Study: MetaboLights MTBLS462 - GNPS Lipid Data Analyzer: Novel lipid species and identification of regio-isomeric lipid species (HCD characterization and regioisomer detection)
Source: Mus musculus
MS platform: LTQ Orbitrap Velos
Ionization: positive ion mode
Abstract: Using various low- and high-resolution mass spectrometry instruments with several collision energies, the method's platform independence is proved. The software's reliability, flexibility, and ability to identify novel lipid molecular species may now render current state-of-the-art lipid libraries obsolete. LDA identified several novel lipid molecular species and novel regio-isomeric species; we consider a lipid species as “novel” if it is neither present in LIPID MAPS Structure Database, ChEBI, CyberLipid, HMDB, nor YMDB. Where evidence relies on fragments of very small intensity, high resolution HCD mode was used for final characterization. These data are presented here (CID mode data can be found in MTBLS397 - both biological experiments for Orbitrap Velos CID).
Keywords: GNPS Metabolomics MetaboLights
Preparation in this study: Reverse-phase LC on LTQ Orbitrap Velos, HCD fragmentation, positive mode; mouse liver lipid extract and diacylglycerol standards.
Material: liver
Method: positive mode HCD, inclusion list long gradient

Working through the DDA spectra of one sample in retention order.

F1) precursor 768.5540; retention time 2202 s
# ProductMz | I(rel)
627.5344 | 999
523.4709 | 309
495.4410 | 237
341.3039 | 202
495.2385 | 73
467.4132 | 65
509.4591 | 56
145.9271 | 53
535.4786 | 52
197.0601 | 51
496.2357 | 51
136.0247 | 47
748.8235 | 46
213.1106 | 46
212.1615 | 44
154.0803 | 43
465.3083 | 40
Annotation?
The ion is C43H79NO8P+. Class: Glycerophospholipids. Confidence 1.00.

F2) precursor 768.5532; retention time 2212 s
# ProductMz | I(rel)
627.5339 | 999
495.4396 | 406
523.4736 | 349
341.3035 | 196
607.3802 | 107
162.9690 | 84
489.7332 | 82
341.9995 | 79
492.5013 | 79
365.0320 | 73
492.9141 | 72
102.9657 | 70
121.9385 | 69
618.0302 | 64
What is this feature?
The ion is C43H79NO8P+. Confidence 1.00.

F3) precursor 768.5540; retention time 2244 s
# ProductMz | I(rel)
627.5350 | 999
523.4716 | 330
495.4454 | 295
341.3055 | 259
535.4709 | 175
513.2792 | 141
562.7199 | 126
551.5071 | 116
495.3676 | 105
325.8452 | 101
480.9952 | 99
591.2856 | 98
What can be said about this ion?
Likely formula C43H78NO8P ([M+H]+, ion C43H79NO8P+). Confidence 1.00.

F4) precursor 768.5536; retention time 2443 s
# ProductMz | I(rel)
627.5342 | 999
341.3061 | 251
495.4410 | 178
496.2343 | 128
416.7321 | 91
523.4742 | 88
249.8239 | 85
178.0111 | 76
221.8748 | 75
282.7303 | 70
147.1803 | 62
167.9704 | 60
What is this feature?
The ion is C43H79NO8P+. Class: Glycerophospholipids. Confidence 1.00.
